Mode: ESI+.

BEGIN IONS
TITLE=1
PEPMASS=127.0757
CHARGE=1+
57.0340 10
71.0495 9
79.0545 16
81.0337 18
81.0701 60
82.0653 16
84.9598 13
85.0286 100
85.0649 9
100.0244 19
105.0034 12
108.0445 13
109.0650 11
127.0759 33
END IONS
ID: Composition C7H11O2+; not identified further. Retention 0.7 min.
Assigned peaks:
- 127.0759: C7H11O2+ (precursor)
- 109.0650: C7H9O+
- 85.0649: C5H9O+
- 85.0286: C4H5O2+
- 81.0701: C6H9+
- 81.0337: C5H5O+
- 79.0545: C6H7+
- 71.0495: C4H7O+
- 57.0340: C3H5O+

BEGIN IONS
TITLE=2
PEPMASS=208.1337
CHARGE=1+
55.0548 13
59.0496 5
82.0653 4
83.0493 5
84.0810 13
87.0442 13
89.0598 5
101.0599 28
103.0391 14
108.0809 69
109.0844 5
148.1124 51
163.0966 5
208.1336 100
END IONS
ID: Composition C12H18NO2+; not identified further. Retention 0.6 min.
Assigned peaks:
- 208.1336: C12H18NO2+ (precursor)
- 148.1124: C10H14N+
- 108.0809: C7H10N+
- 101.0599: C5H9O2+
- 87.0442: C4H7O2+
- 84.0810: C5H10N+
- 83.0493: C5H7O+
- 82.0653: C5H8N+
- 59.0496: C3H7O+
- 55.0548: C4H7+

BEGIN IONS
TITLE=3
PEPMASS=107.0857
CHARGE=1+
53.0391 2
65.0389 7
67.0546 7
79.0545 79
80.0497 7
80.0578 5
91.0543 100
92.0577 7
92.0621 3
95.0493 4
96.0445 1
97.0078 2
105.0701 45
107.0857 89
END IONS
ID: Composition C8H11+; not identified further. Possibly formed in the source. Retention 1.0 min.
Assigned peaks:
- 107.0857: C8H11+ (precursor)
- 91.0543: C7H7+
- 79.0545: C6H7+
- 67.0546: C5H7+
- 65.0389: C5H5+

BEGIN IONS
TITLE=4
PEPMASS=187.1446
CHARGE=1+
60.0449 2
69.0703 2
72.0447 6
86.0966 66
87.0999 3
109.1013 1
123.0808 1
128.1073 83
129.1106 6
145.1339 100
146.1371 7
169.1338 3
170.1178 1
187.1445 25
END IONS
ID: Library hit: N-(5-acetamidopentyl)acetamide; C9H18N2O2; [M+H]+; CC(=O)NCCCCCNC(C)=O. Compound class: Carboxylic acids and derivatives. Retention 0.8 min.
Assigned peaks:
- 187.1445: C9H19N2O2+ (precursor)
- 169.1338: C9H17N2O+
- 145.1339: C7H17N2O+
- 128.1073: C7H14NO+ (piece *CCCCCNC(C)=O)
- 86.0966: C5H12N+
- 72.0447: C3H6NO+
- 69.0703: C5H9+
- 60.0449: C2H6NO+

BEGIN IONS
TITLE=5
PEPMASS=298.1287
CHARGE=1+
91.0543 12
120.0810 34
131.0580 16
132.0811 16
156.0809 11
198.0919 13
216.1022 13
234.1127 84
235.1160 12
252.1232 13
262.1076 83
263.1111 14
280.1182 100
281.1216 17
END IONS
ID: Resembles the [M+H]+ spectrum of a known compound (O=CC(NC(Cc1ccccc1)C(=O)O)C(O)C(O)C(O)CO, m/z 328.1391); the precursor differs by -CH2O. Formula C14H19NO6, [M+H]+. The scaffold is a hypothesis. Retention 0.6 min.
Assigned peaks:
- 280.1182: C14H18NO5+
- 262.1076: C14H16NO4+
- 252.1232: C13H18NO4+
- 234.1127: C13H16NO3+
- 216.1022: C13H14NO2+
- 198.0919: C13H12NO+
- 156.0809: C11H10N+
- 132.0811: C9H10N+
- 120.0810: C8H10N+
- 91.0543: C7H7+

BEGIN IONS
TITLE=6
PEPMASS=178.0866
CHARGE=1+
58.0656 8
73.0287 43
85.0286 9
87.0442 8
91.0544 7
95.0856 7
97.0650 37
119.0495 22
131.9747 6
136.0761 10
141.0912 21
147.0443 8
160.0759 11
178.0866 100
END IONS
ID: Composition C10H12NO2+; not identified further. Retention 0.8 min.
Assigned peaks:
- 178.0866: C10H12NO2+ (precursor)
- 160.0759: C10H10NO+
- 147.0443: C9H7O2+
- 136.0761: C8H10NO+
- 119.0495: C8H7O+
- 97.0650: C6H9O+
- 95.0856: C7H11+
- 91.0544: C7H7+
- 87.0442: C4H7O2+
- 85.0286: C4H5O2+
- 73.0287: C3H5O2+
- 58.0656: C3H8N+

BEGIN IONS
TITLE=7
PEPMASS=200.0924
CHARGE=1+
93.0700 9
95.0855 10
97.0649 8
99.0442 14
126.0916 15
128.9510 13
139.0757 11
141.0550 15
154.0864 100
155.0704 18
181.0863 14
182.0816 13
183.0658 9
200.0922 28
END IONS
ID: Composition C9H14NO4+; not identified further. Retention 0.7 min.
Assigned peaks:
- 200.0922: C9H14NO4+ (precursor)
- 183.0658: C9H11O4+
- 182.0816: C9H12NO3+
- 155.0704: C8H11O3+
- 154.0864: C8H12NO2+
- 141.0550: C7H9O3+
- 139.0757: C8H11O2+
- 126.0916: C7H12NO+
- 99.0442: C5H7O2+
- 97.0649: C6H9O+
- 95.0855: C7H11+
- 93.0700: C7H9+

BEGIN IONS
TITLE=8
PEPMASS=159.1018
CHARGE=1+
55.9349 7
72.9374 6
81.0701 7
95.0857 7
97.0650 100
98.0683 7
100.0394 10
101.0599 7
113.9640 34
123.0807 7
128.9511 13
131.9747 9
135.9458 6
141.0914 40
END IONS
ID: Likely formula C8H14O3 ([M+H]+, ion C8H15O3+). Retention 0.7 min.
Assigned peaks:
- 141.0914: C8H13O2+
- 123.0807: C8H11O+
- 101.0599: C5H9O2+
- 97.0650: C6H9O+
- 95.0857: C7H11+
- 81.0701: C6H9+

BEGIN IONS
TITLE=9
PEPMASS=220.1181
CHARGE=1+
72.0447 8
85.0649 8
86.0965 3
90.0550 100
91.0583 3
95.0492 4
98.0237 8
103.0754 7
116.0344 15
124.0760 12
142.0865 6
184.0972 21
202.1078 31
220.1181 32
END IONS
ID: Neutral formula C9H17NO5 ([M+H]+); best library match pantothenic acid, SMILES CC(C)(CO)C(O)C(=O)NCCC(=O)O. Compound class: Organic oxygen compounds > Organooxygen compounds. Retention 0.6 min.
Assigned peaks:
- 220.1181: C9H18NO5+ (precursor)
- 202.1078: C9H16NO4+
- 184.0972: C9H14NO3+
- 142.0865: C7H12NO2+
- 124.0760: C7H10NO+
- 116.0344: C4H6NO3+ (piece *C(=O)NCCC(=O)O)
- 103.0754: C5H11O2+ (piece *C(O)C(C)(C)CO)
- 98.0237: C4H4NO2+
- 95.0492: C6H7O+
- 90.0550: C3H8NO2+
- 86.0965: C5H12N+
- 85.0649: C5H9O+
- 72.0447: C3H6NO+

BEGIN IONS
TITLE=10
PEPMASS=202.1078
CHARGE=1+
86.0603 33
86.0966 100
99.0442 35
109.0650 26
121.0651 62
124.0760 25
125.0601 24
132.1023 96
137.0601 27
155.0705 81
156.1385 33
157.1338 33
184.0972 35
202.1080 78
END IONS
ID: Composition C9H16NO4+; not identified further. Retention 0.6 min.
Assigned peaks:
- 202.1080: C9H16NO4+ (precursor)
- 184.0972: C9H14NO3+
- 155.0705: C8H11O3+
- 137.0601: C8H9O2+
- 132.1023: C6H14NO2+
- 125.0601: C7H9O2+
- 124.0760: C7H10NO+
- 121.0651: C8H9O+
- 109.0650: C7H9O+
- 99.0442: C5H7O2+
- 86.0966: C5H12N+
- 86.0603: C4H8NO+

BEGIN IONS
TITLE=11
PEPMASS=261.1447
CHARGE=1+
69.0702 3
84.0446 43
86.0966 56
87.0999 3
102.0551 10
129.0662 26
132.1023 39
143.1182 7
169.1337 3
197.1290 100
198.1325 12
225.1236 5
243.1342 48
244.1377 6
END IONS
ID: Likely formula C11H20N2O5 ([M+H]+, ion C11H21N2O5+). Class: Carboxylic acids and derivatives. Retention 0.6 min.
Assigned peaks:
- 243.1342: C11H19N2O4+
- 225.1236: C11H17N2O3+
- 197.1290: C10H17N2O2+
- 143.1182: C7H15N2O+
- 132.1023: C6H14NO2+
- 129.0662: C5H9N2O2+
- 102.0551: C4H8NO2+
- 86.0966: C5H12N+
- 84.0446: C4H6NO+
Candidates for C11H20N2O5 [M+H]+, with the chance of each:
- glutamylisoleucine, CCC(C)C(NC(=O)C(N)CCC(=O)O)C(=O)O, p=0.43
- Glu-Leu, CC(C)CC(NC(=O)C(N)CCC(=O)O)C(=O)O, p=0.03
- gamma-Glu-Ile, CCC(C)C(NC(=O)CCC(N)C(=O)O)C(=O)O, p=0.03
- something else, p=0.51

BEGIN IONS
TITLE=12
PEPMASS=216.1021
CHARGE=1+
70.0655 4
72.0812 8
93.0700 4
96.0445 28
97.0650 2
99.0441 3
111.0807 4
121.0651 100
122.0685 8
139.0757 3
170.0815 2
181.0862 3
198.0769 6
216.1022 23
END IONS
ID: Composition C13H14NO2+; not identified further. Retention 0.9 min.
Assigned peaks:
- 216.1022: C13H14NO2+ (precursor)
- 121.0651: C8H9O+
- 96.0445: C5H6NO+
- 93.0700: C7H9+
- 70.0655: C4H8N+

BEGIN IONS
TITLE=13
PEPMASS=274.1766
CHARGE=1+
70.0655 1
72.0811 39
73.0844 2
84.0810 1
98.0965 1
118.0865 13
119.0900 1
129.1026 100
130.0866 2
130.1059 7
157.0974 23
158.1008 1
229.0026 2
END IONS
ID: Likely formula C12H23N3O4 ([M+H]+, ion C12H24N3O4+). Retention 0.9 min.
Assigned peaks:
- 157.0974: C7H13N2O2+
- 129.1026: C6H13N2O+
- 118.0865: C5H12NO2+
- 72.0811: C4H10N+
Candidates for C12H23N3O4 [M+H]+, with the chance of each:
- Gly-Val-Val, CC(C)C(NC(=O)C(NC(=O)CN)C(C)C)C(=O)O, p=0.45
- Val-Gly-Val, CC(C)C(N)C(=O)NCC(=O)NC(C(=O)O)C(C)C, p=0.05
- something else, p=0.50

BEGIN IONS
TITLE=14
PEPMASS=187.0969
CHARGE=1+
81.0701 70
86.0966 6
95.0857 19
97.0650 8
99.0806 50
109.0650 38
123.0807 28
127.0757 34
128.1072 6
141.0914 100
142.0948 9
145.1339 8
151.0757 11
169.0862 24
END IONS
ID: Composition C9H15O4+; not identified further. Retention 0.9 min.
Assigned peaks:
- 169.0862: C9H13O3+
- 151.0757: C9H11O2+
- 141.0914: C8H13O2+
- 127.0757: C7H11O2+
- 123.0807: C8H11O+
- 109.0650: C7H9O+
- 99.0806: C6H11O+
- 97.0650: C6H9O+
- 95.0857: C7H11+
- 81.0701: C6H9+

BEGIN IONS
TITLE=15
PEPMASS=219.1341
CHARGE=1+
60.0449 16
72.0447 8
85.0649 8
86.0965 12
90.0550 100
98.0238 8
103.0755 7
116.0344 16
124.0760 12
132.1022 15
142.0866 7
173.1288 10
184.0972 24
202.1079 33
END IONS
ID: Composition C9H19N2O4+; not identified further. Class: Carboxylic acids and derivatives. Retention 0.6 min.
Assigned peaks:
- 202.1079: C9H16NO4+
- 184.0972: C9H14NO3+
- 173.1288: C8H17N2O2+
- 142.0866: C7H12NO2+
- 132.1022: C6H14NO2+
- 124.0760: C7H10NO+
- 116.0344: C4H6NO3+
- 103.0755: C5H11O2+
- 98.0238: C4H4NO2+
- 90.0550: C3H8NO2+
- 86.0965: C5H12N+
- 85.0649: C5H9O+
- 72.0447: C3H6NO+
- 60.0449: C2H6NO+

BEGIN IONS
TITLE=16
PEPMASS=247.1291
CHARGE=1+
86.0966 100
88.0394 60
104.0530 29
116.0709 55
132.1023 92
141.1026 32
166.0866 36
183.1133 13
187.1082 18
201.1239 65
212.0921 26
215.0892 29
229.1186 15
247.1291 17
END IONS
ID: Composition C10H19N2O5+; not identified further. Class: Carboxylic acids and derivatives. Retention 0.7 min.
Assigned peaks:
- 247.1291: C10H19N2O5+ (precursor)
- 229.1186: C10H17N2O4+
- 212.0921: C10H14NO4+
- 201.1239: C9H17N2O3+
- 187.1082: C8H15N2O3+
- 183.1133: C9H15N2O2+
- 166.0866: C9H12NO2+
- 141.1026: C7H13N2O+
- 132.1023: C6H14NO2+
- 116.0709: C5H10NO2+
- 88.0394: C3H6NO2+
- 86.0966: C5H12N+

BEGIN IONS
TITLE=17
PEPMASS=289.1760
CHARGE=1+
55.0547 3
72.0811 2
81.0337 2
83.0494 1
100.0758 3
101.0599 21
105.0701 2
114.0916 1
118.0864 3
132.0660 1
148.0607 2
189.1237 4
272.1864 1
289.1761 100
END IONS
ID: Composition C13H25N2O5+; not identified further. Retention 0.9 min.
Assigned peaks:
- 289.1761: C13H25N2O5+ (precursor)
- 189.1237: C8H17N2O3+
- 148.0607: C5H10NO4+
- 132.0660: C5H10NO3+
- 118.0864: C5H12NO2+
- 114.0916: C6H12NO+
- 105.0701: C8H9+
- 101.0599: C5H9O2+
- 100.0758: C5H10NO+
- 83.0494: C5H7O+
- 81.0337: C5H5O+
- 72.0811: C4H10N+
- 55.0547: C4H7+

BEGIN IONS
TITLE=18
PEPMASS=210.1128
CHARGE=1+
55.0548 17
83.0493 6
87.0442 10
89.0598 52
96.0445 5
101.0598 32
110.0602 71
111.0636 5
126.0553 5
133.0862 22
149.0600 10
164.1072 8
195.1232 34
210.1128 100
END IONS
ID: Composition C11H16NO3+; not identified further. Retention 0.6 min.
Assigned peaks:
- 210.1128: C11H16NO3+ (precursor)
- 164.1072: C10H14NO+
- 149.0600: C9H9O2+
- 126.0553: C6H8NO2+
- 110.0602: C6H8NO+
- 101.0598: C5H9O2+
- 96.0445: C5H6NO+
- 87.0442: C4H7O2+
- 83.0493: C5H7O+
- 55.0548: C4H7+

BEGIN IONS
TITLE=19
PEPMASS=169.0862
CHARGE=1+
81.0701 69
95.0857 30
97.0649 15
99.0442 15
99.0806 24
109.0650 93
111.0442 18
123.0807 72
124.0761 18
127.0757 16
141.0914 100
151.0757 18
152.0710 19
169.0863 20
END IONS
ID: Composition C9H13O3+; not identified further. Retention 0.9 min.
Assigned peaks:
- 169.0863: C9H13O3+ (precursor)
- 151.0757: C9H11O2+
- 141.0914: C8H13O2+
- 127.0757: C7H11O2+
- 123.0807: C8H11O+
- 111.0442: C6H7O2+
- 109.0650: C7H9O+
- 99.0806: C6H11O+
- 99.0442: C5H7O2+
- 97.0649: C6H9O+
- 95.0857: C7H11+
- 81.0701: C6H9+

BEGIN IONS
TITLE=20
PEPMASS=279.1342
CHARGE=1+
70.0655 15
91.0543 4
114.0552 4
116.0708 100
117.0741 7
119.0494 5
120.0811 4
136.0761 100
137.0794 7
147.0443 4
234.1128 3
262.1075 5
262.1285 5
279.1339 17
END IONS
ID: tyrosyl-proline, C14H18N2O4, [M+H]+, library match (level 2). SMILES c1cc(O)ccc1CC(N)C(=O)N1CCCC1C(=O)O. Belongs to Carboxylic acids and derivatives. Retention 0.7 min.
Assigned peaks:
- 279.1339: C14H19N2O4+ (precursor)
- 262.1075: C14H16NO4+
- 234.1128: C13H16NO3+
- 147.0443: C9H7O2+
- 136.0761: C8H10NO+ tyrosine immonium
- 120.0811: C8H10N+ phenylalanine immonium
- 119.0494: C8H7O+
- 116.0708: C5H10NO2+ (piece *N1CCCC1C(=O)O)
- 114.0552: C5H8NO2+ (piece *N1CCCC1C(=O)O)
- 91.0543: C7H7+ benzyl/tropylium
- 70.0655: C4H8N+ pyrrolinium (proline/pyrrolidine immonium)

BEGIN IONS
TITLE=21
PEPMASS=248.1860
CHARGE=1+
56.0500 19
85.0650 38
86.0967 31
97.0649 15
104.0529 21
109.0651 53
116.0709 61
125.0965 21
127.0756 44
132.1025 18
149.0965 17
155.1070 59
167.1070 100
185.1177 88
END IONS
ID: Composition C12H26NO4+; not identified further. Retention 0.8 min.
Assigned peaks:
- 185.1177: C10H17O3+
- 167.1070: C10H15O2+
- 155.1070: C9H15O2+
- 149.0965: C10H13O+
- 127.0756: C7H11O2+
- 125.0965: C8H13O+
- 109.0651: C7H9O+
- 97.0649: C6H9O+
- 85.0650: C5H9O+

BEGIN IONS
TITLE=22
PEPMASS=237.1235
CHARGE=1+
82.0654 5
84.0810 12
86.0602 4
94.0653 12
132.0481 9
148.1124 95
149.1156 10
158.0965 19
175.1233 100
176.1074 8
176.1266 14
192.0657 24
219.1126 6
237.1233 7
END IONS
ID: Composition C12H17N2O3+; not identified further. Retention 0.8 min.
Assigned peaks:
- 237.1233: C12H17N2O3+ (precursor)
- 219.1126: C12H15N2O2+
- 192.0657: C10H10NO3+
- 176.1074: C11H14NO+
- 175.1233: C11H15N2+
- 158.0965: C11H12N+
- 148.1124: C10H14N+
- 94.0653: C6H8N+
- 86.0602: C4H8NO+
- 84.0810: C5H10N+
- 82.0654: C5H8N+
Candidates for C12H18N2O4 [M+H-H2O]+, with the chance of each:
- pyrraline, NC(CCCCn1c(C=O)ccc1CO)C(=O)O, p=0.25
- something else, p=0.75

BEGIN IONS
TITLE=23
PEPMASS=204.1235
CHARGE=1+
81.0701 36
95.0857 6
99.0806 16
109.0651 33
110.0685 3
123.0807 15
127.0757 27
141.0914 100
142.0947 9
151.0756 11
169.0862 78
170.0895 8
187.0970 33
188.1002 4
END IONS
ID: Likely formula C9H14O4 ([M+NH4]+, ion C9H18NO4+). Retention 0.9 min.
Assigned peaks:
- 187.0970: C9H15O4+
- 169.0862: C9H13O3+
- 151.0756: C9H11O2+
- 141.0914: C8H13O2+
- 127.0757: C7H11O2+
- 123.0807: C8H11O+
- 109.0651: C7H9O+
- 99.0806: C6H11O+
- 95.0857: C7H11+
- 81.0701: C6H9+

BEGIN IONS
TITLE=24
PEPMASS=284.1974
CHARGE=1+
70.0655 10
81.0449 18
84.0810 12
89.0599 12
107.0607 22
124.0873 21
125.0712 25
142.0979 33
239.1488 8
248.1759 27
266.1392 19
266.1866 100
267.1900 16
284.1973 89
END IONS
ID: Likely formula C14H25N3O3 ([M+H]+, ion C14H26N3O3+). Retention 0.7 min.
Assigned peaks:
- 284.1973: C14H26N3O3+ (precursor)
- 266.1866: C14H24N3O2+
- 248.1759: C14H22N3O+
- 142.0979: C6H12N3O+
- 125.0712: C6H9N2O+
- 124.0873: C6H10N3+
- 107.0607: C6H7N2+
- 84.0810: C5H10N+
- 81.0449: C4H5N2+
- 70.0655: C4H8N+
Candidates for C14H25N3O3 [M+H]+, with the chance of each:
- CCCCCC(O)CC(=O)NC(CO)Cc1cnc[nH]1 (in silico), p=0.06
- O=C(CCCCCCCO)NC(CO)Cc1cnc[nH]1 (in silico), p=0.03
- CCC(O)CCCCC(=O)NC(CO)Cc1cnc[nH]1 (in silico), p=0.03
- something else, p=0.88

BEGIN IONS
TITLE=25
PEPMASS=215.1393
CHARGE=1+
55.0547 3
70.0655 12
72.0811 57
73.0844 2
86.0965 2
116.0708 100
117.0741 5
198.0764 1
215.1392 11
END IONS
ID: Neutral formula C10H18N2O3 ([M+H]+); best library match Valylproline, SMILES CC(C)C(N)C(=O)N1CCCC1C(=O)O. Belongs to Organic acids and derivatives > Carboxylic acids and derivatives. Retention 0.6 min.
Assigned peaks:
- 215.1392: C10H19N2O3+ (precursor)
- 116.0708: C5H10NO2+ (piece *N1CCCC1C(=O)O)
- 86.0965: C5H12N+
- 72.0811: C4H10N+ valine immonium
- 70.0655: C4H8N+ pyrrolinium (proline/pyrrolidine immonium)
- 55.0547: C4H7+

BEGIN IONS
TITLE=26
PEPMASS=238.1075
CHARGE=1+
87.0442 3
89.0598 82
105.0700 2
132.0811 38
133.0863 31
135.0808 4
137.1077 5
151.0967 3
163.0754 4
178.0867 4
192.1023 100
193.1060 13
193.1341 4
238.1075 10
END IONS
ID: Likely formula C12H15NO4 ([M+H]+, ion C12H16NO4+). Class: Carboxylic acids and derivatives. Retention 1.0 min.
Assigned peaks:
- 238.1075: C12H16NO4+ (precursor)
- 192.1023: C11H14NO2+
- 178.0867: C10H12NO2+
- 135.0808: C9H11O+
- 133.0863: C6H13O3+
- 132.0811: C9H10N+
- 89.0598: C4H9O2+

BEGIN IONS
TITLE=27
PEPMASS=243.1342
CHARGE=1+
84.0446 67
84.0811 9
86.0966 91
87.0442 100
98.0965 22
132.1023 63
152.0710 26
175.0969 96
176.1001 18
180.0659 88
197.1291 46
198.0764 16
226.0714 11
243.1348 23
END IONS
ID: Composition C11H19N2O4+; not identified further. Retention 0.7 min.
Assigned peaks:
- 243.1348: C11H19N2O4+ (precursor)
- 198.0764: C9H12NO4+
- 197.1291: C10H17N2O2+
- 180.0659: C9H10NO3+
- 175.0969: C8H15O4+
- 152.0710: C8H10NO2+
- 132.1023: C6H14NO2+
- 98.0965: C6H12N+
- 87.0442: C4H7O2+
- 86.0966: C5H12N+
- 84.0811: C5H10N+
- 84.0446: C4H6NO+

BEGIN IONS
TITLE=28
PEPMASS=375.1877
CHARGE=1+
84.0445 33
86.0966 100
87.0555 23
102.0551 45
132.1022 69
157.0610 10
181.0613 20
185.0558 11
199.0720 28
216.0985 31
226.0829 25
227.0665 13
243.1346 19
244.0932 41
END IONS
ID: Likely formula C15H26N4O7 ([M+H]+, ion C15H27N4O7+). Retention 1.0 min.
Assigned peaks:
- 244.0932: C9H14N3O5+
- 243.1346: C11H19N2O4+
- 227.0665: C9H11N2O5+
- 226.0829: C9H12N3O4+
- 216.0985: C8H14N3O4+
- 199.0720: C8H11N2O4+
- 185.0558: C7H9N2O4+
- 181.0613: C8H9N2O3+
- 157.0610: C6H9N2O3+
- 132.1022: C6H14NO2+
- 102.0551: C4H8NO2+
- 87.0555: C3H7N2O+
- 86.0966: C5H12N+
- 84.0445: C4H6NO+
Candidates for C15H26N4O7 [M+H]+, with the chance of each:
- Asn-Glu-Ile, CCC(C)C(NC(=O)C(CCC(=O)O)NC(=O)C(N)CC(N)=O)C(=O)O, p=0.09
- Asn-Glu-Leu, CC(C)CC(NC(=O)C(CCC(=O)O)NC(=O)C(N)CC(N)=O)C(=O)O, p=0.06
- something else, p=0.85

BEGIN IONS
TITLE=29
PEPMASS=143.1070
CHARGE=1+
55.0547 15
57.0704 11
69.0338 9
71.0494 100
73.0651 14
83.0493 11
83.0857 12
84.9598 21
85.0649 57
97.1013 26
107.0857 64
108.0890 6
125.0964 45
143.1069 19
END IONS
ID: Composition C8H15O2+; not identified further. Retention 0.9 min.
Assigned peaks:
- 143.1069: C8H15O2+ (precursor)
- 125.0964: C8H13O+
- 107.0857: C8H11+
- 97.1013: C7H13+
- 85.0649: C5H9O+
- 83.0857: C6H11+
- 83.0493: C5H7O+
- 73.0651: C4H9O+
- 71.0494: C4H7O+
- 69.0338: C4H5O+
- 57.0704: C4H9+
- 55.0547: C4H7+

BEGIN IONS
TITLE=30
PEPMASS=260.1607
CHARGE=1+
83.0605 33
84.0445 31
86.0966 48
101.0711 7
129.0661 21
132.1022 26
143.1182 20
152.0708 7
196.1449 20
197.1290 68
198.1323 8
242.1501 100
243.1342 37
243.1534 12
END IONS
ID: Likely formula C11H21N3O4 ([M+H]+, ion C11H22N3O4+). Class: Carboxylic acids and derivatives. Retention 0.5 min.
Assigned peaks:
- 243.1342: C11H19N2O4+
- 242.1501: C11H20N3O3+
- 197.1290: C10H17N2O2+
- 196.1449: C10H18N3O+
- 152.0708: C8H10NO2+
- 143.1182: C7H15N2O+
- 132.1022: C6H14NO2+
- 129.0661: C5H9N2O2+
- 101.0711: C4H9N2O+
- 86.0966: C5H12N+
- 84.0445: C4H6NO+
- 83.0605: C4H7N2+
Candidates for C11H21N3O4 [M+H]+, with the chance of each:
- Gln-Ile, CCC(C)C(NC(=O)C(N)CCC(N)=O)C(=O)O, p=0.10
- Gln-Leu, CC(C)CC(NC(=O)C(N)CCC(N)=O)C(=O)O, p=0.06
- something else, p=0.84

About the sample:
Organism: Homo sapiens
Mass spectrometer: Q Exactive
Study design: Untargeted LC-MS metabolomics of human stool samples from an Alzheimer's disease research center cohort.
Material: stool
Dataset: U19 Stanford ADRC Samples
Accession: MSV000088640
